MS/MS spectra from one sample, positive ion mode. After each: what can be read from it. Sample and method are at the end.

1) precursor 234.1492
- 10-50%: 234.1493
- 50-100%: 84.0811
The ion is C14H20NO2+. Confidence 1.00. CE 25.
Fragment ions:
m/z 234.1493 precursor
m/z 84.0811 C5H10N+ (C9H10O2 lost)

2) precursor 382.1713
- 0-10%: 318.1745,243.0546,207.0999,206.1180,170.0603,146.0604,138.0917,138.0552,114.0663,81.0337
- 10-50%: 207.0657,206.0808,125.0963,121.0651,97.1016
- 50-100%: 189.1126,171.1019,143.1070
C15H28NO10+; most likely C15H24O10 as [M+NH4]+. No structure assigned. Confidence 0.94. CE 25.
Fragment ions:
m/z 207.0657 C11H11O4+ (C4H17NO6 lost)
m/z 206.1180 C12H16NO2+ (C3H12O8 lost)
m/z 206.0808 C11H12NO3+ (C4H16O7 lost)
m/z 189.1126 C9H17O4+ (C6H11NO6 lost)
m/z 171.1019 C9H15O3+
m/z 170.0603 C11H8NO+
m/z 143.1070 C8H15O2+
m/z 125.0963 C8H13O+
m/z 121.0651 C8H9O+
m/z 97.1016 C7H13+
m/z 81.0337 C5H5O+

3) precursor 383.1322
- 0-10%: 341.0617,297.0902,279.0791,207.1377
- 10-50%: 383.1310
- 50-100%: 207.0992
C16H24NaO9+; most likely C16H24O9 as [M+Na]+. No structure assigned. Confidence 0.91. CE 25.
Fragment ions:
m/z 383.1310 precursor
m/z 207.1377 C13H19O2+ (C3H5NaO7 lost)
m/z 207.0992 C10H16NaO3+ (C6H8O6 lost)

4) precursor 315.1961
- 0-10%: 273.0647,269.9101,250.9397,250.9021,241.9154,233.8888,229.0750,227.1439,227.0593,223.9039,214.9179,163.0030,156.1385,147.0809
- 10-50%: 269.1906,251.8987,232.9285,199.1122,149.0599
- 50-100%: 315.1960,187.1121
C20H27O3+; most likely C20H26O3 as [M+H]+. No structure assigned. Class: Prenol lipids. Confidence 0.94. CE 25.
Ranked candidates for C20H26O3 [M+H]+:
0.34 CC(C)c1ccc2c(c1)C(=O)CC1C(C)(C(=O)O)CCCC21C
0.04 CC(C)c1ccc2c(c1)C(=O)CC1C(C)(OC=O)CCCC21C
0.62 none of these
Fragment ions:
m/z 315.1960 precursor
m/z 269.1906 C19H25O+ (CH2O2 lost)
m/z 227.1439 C16H19O+ (C4H8O2 lost)
m/z 199.1122 C14H15O+ (C6H12O2 lost)
m/z 187.1121 C13H15O+ (C7H12O2 lost)
m/z 149.0599 C9H9O2+ (C11H18O lost)
m/z 147.0809 C10H11O+ (C10H16O2 lost)

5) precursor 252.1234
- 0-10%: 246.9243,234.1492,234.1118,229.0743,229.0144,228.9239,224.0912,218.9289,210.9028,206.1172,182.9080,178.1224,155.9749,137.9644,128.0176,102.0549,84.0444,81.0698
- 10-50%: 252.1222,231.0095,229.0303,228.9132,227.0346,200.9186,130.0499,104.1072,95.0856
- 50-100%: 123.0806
The ion is C13H18NO4+. Class: Carboxylic acids and derivatives. Confidence 0.91. CE 25.
Fragment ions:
m/z 252.1222 precursor
m/z 224.0912 C11H14NO4+ (C2H4 lost)
m/z 206.1172 C12H16NO2+ (CH2O2 lost)
m/z 178.1224 C11H16NO+ (C2H2O3 lost)
m/z 130.0499 C5H8NO3+ (C8H10O lost)
m/z 123.0806 C8H11O+ (C5H7NO3 lost)
m/z 104.1072 C5H14NO+ (C8H4O3 lost)
m/z 102.0549 C4H8NO2+ (C9H10O2 lost)
m/z 95.0856 C7H11+ (C6H7NO4 lost)
m/z 84.0444 C4H6NO+ (C9H12O3 lost)
m/z 81.0698 C6H9+ (C7H9NO4 lost)

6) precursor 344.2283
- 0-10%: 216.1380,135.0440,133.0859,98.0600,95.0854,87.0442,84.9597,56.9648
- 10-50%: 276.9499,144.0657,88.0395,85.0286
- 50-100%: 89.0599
The ion is C14H34NO8+. Class: Organooxygen compounds. Confidence 0.94. CE 50.
Fragment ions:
m/z 135.0440 C8H7O2+
m/z 133.0859 C6H13O3+
m/z 95.0854 C7H11+
m/z 89.0599 C4H9O2+
m/z 87.0442 C4H7O2+
m/z 85.0286 C4H5O2+

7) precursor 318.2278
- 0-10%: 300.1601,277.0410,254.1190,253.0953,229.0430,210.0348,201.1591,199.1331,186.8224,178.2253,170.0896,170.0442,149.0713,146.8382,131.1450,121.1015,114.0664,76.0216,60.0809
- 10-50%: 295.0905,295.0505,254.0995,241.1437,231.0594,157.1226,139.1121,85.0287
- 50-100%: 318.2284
[M+H]+ of CAR 9:0;O, C16H31NO5 (rule-based lipid annotation). The places of the oxygens and of any double bond are not determined. CE 20.
Fragment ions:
m/z 318.2284 precursor
m/z 241.1437 C13H21O4+ (C3H11NO lost)
m/z 199.1331 C11H19O3+ (C5H13NO2 lost)
m/z 157.1226 C9H17O2+ (C7H15NO3 lost)
m/z 139.1121 C9H15O+ (C7H17NO4 lost)
m/z 121.1015 C9H13+ (C7H19NO5 lost)
m/z 85.0287 C4H5O2+
m/z 60.0809 C3H10N+

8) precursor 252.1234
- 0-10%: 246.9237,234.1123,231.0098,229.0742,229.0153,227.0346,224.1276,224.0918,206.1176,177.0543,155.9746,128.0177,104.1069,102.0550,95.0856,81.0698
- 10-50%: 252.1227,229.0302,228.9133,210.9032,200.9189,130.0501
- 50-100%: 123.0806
The ion is C13H18NO4+. Class: Carboxylic acids and derivatives. Confidence 0.91. CE 20.
Fragment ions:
m/z 252.1227 precursor
m/z 234.1123 C13H16NO3+ (H2O lost)
m/z 224.1276 C12H18NO3+ (CO lost)
m/z 224.0918 C11H14NO4+ (C2H4 lost)
m/z 206.1176 C12H16NO2+ (CH2O2 lost)
m/z 177.0543 C10H9O3+ (C3H9NO lost)
m/z 130.0501 C5H8NO3+ (C8H10O lost)
m/z 123.0806 C8H11O+ (C5H7NO3 lost)
m/z 104.1069 C5H14NO+ (C8H4O3 lost)
m/z 102.0550 C4H8NO2+ (C9H10O2 lost)
m/z 95.0856 C7H11+ (C6H7NO4 lost)
m/z 81.0698 C6H9+ (C7H9NO4 lost)

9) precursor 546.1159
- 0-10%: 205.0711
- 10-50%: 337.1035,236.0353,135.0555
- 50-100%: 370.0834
C22H23F3N3O8S+; most likely C22H22F3N3O8S as [M+H]+. No structure assigned. Confidence 0.97. CE 40.
Ranked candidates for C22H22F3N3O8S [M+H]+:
0.45 Cc1c(OCC(F)(F)F)ccnc1CSc1nc2ccc(OC3OC(C(=O)O)C(O)C(O)C3O)cc2[nH]1
0.04 Cc1c(OCC(F)(F)F)ccnc1CSc1nc2c(OC3OC(C(=O)O)C(O)C(O)C3O)cccc2[nH]1 (in silico)
0.03 Cc1c(OCC(F)(F)F)ccnc1CSc1nc2c(O)cccc2n1C1OC(C(=O)O)C(O)C(O)C1O (in silico)
0.48 none of these
Fragment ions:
m/z 370.0834 C16H15F3N3O2S+ (C6H8O6 lost)
m/z 205.0711 C8H13O6+
m/z 135.0555 C7H7N2O+

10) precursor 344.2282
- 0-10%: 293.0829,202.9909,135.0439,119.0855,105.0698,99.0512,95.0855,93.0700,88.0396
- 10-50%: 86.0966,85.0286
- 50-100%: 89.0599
The ion is C14H34NO8+. Class: Organooxygen compounds. Confidence 0.99. CE 50.
Fragment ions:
m/z 135.0439 C8H7O2+
m/z 119.0855 C9H11+
m/z 105.0698 C8H9+
m/z 95.0855 C7H11+
m/z 93.0700 C7H9+
m/z 89.0599 C4H9O2+
m/z 85.0286 C4H5O2+

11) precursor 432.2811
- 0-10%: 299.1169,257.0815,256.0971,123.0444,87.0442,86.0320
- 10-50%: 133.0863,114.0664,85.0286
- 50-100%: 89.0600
The ion is C18H42NO10+. Confidence 0.95. CE 40.
Fragment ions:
m/z 133.0863 C6H13O3+
m/z 123.0444 C7H7O2+
m/z 89.0600 C4H9O2+
m/z 87.0442 C4H7O2+
m/z 85.0286 C4H5O2+

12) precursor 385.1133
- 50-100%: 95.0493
Ion formula probably C17H21O10+. Confidence 0.81. CE 40.
Fragment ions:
m/z 95.0493 C6H7O+

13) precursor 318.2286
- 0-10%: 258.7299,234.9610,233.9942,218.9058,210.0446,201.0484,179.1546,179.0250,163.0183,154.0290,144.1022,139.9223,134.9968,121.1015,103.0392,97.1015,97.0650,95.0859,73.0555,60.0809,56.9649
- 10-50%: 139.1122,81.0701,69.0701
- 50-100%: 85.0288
[M+H]+ of CAR 9:0;O, C16H31NO5 (rule-based lipid annotation). The places of the oxygens and of any double bond are not determined. CE 40.
Fragment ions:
m/z 144.1022 C7H14NO2+ (C9H18O3 lost)
m/z 139.1122 C9H15O+ (C7H17NO4 lost)
m/z 121.1015 C9H13+ (C7H19NO5 lost)
m/z 103.0392 C4H7O3+
m/z 97.1015 C7H13+
m/z 97.0650 C6H9O+
m/z 95.0859 C7H11+
m/z 85.0288 C4H5O2+
m/z 81.0701 C6H9+
m/z 69.0701 C5H9+
m/z 60.0809 C3H10N+

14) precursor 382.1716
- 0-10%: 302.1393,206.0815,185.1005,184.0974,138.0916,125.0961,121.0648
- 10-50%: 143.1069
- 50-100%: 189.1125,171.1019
C15H28NO10+; most likely C15H24O10 as [M+NH4]+. No structure assigned. Confidence 0.96. CE 20.
Fragment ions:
m/z 206.0815 C11H12NO3+ (C4H16O7 lost)
m/z 189.1125 C9H17O4+ (C6H11NO6 lost)
m/z 184.0974 C9H14NO3+ (C6H14O7 lost)
m/z 171.1019 C9H15O3+
m/z 143.1069 C8H15O2+
m/z 125.0961 C8H13O+
m/z 121.0648 C8H9O+

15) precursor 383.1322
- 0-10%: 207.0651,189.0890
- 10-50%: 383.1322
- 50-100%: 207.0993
C16H24NaO9+; most likely C16H24O9 as [M+Na]+. No structure assigned. Confidence 0.92. CE 25.
Fragment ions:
m/z 383.1322 precursor
m/z 207.0993 C10H16NaO3+ (C6H8O6 lost)
m/z 207.0651 C11H11O4+ (C5H13NaO5 lost)
m/z 189.0890 C10H14NaO2+ (C6H10O7 lost)

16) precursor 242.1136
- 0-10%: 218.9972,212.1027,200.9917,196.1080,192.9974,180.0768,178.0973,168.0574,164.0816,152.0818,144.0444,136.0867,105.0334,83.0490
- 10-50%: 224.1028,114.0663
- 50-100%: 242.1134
The ion is C10H16N3O4+. Confidence 0.99. CE 30.
Fragment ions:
m/z 242.1134 precursor
m/z 224.1028 C10H14N3O3+ (H2O lost)
m/z 212.1027 C9H14N3O3+ (CH2O lost)
m/z 196.1080 C9H14N3O2+ (CH2O2 lost)
m/z 180.0768 C8H10N3O2+ (C2H6O2 lost)
m/z 178.0973 C9H12N3O+ (CH2O2 + H2O lost)
m/z 164.0816 C8H10N3O+ (C2H6O3 lost)
m/z 152.0818 C7H10N3O+ (C3H6O3 lost)
m/z 144.0444 C9H6NO+ (CH10N2O3 lost)
m/z 136.0867 C7H10N3+ (C3H6O4 lost)
m/z 114.0663 C4H8N3O+ (C6H8O3 lost)
m/z 105.0334 C7H5O+ (C3H11N3O3 lost)
m/z 83.0490 C5H7O+ (C5H9N3O3 lost)

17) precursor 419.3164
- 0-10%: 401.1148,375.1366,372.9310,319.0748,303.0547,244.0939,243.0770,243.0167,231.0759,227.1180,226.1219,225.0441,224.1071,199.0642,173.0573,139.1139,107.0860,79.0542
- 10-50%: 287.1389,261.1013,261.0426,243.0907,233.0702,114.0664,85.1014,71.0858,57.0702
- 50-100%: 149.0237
C26H43O4+; most likely C26H42O4 as [M+H]+. No structure assigned. Class: Benzene and substituted derivatives. Confidence 0.96. CE 30.
Ranked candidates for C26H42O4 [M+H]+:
0.32 Maxacalcitol, C=C1C(=CC=C2CCCC3(C)C2CCC3C(C)OCCC(C)(C)O)CC(O)CC1O
0.07 Diisononyl phthalate, CC(C)CCCCCCOC(=O)c1ccccc1C(=O)OCCCCCCC(C)C
0.05 Octyl decyl phthalate, CCCCCCCCCCOC(=O)c1ccccc1C(=O)OCCCCCCCC
0.03 Dinonyl phthalate, CCCCCCCCCOC(=O)c1ccccc1C(=O)OCCCCCCCCC
0.53 none of these
Fragment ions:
m/z 149.0237 C8H5O3+
m/z 107.0860 C8H11+
m/z 85.1014 C6H13+
m/z 79.0542 C6H7+
m/z 71.0858 C5H11+
m/z 57.0702 C4H9+

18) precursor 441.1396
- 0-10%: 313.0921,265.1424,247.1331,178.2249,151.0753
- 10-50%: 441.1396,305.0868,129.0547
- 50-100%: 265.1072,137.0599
Level 4: C20H24O11 | [M+H]+. CE 15.
Fragment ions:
m/z 441.1396 precursor
m/z 313.0921 C14H17O8+ (C6H8O3 lost)
m/z 305.0868 C12H17O9+ (C8H8O2 lost)
m/z 265.1072 C14H17O5+ (C6H8O6 lost)
m/z 247.1331 C15H19O3+ (C5H6O8 lost)
m/z 151.0753 C9H11O2+
m/z 137.0599 C8H9O2+
m/z 129.0547 C6H9O3+

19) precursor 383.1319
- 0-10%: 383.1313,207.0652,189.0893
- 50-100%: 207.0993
C16H24NaO9+; most likely C16H24O9 as [M+Na]+. No structure assigned. Confidence 0.96. CE 30.
Ranked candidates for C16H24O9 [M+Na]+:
0.11 CC(=CC1C(C(=O)OC2OC(C(=O)O)C(O)C(O)C2O)C1(C)C)CO
0.89 none of these
Fragment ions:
m/z 383.1313 precursor
m/z 207.0993 C10H16NaO3+ (C6H8O6 lost)
m/z 207.0652 C11H11O4+ (C5H13NaO5 lost)
m/z 189.0893 C10H14NaO2+ (C6H10O7 lost)

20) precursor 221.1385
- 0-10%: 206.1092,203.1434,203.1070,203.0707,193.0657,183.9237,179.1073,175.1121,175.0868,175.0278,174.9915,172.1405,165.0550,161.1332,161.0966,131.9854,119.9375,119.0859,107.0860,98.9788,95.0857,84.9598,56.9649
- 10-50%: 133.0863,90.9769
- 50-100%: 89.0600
C10H21O5+; most likely C10H20O5 as [M+H]+. No structure assigned. Confidence 0.93. CE 20.
Ranked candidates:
0.50 15-Crown-5, C1COCCOCCOCCOCCO1 as [M+H]+
0.14 pentaethylene glycol, OCCOCCOCCOCCOCCO as [M+H-H2O]+
0.36 none of these
Fragment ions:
m/z 133.0863 C6H13O3+ (C4H8O2 lost)
m/z 119.0859 C9H11+ (CH10O5 lost)
m/z 107.0860 C8H11+ (C2H10O5 lost)
m/z 95.0857 C7H11+ (C3H10O5 lost)
m/z 89.0600 C4H9O2+ (C6H12O3 lost)

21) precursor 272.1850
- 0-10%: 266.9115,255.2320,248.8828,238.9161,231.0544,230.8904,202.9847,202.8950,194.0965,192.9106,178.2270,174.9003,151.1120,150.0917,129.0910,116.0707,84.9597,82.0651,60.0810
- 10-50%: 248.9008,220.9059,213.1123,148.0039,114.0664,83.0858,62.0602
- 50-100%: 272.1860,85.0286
Fragments are those of a acylcarnitine. Mass fits CAR 7:1, C14H25NO4, as [M+H]+. CE 20.
Fragment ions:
m/z 272.1860 precursor
m/z 213.1123 C11H17O4+ (C3H9N lost)
m/z 151.1120 C10H15O+ (C4H11NO3 lost)
m/z 129.0910 C7H13O2+ (C7H13NO2 lost)
m/z 85.0286 C4H5O2+ (C10H21NO2 lost)
m/z 83.0858 C6H11+ (C8H15NO4 lost)
m/z 82.0651 C5H8N+ (C9H18O4 lost)
m/z 62.0602 C2H8NO+
m/z 60.0810 C3H10N+

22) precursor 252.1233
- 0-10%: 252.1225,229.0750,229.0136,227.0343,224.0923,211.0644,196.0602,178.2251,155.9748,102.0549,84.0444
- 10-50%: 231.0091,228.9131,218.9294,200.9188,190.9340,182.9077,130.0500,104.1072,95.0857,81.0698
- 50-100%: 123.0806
The ion is C13H18NO4+. Class: Carboxylic acids and derivatives. Confidence 0.91. CE 30.
Fragment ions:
m/z 252.1225 precursor
m/z 224.0923 C11H14NO4+ (C2H4 lost)
m/z 196.0602 C9H10NO4+ (C4H8 lost)
m/z 130.0500 C5H8NO3+ (C8H10O lost)
m/z 123.0806 C8H11O+ (C5H7NO3 lost)
m/z 104.1072 C5H14NO+ (C8H4O3 lost)
m/z 102.0549 C4H8NO2+ (C9H10O2 lost)
m/z 95.0857 C7H11+ (C6H7NO4 lost)
m/z 84.0444 C4H6NO+ (C9H12O3 lost)
m/z 81.0698 C6H9+ (C7H9NO4 lost)

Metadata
Organism listed for the study: Homo sapiens
Project: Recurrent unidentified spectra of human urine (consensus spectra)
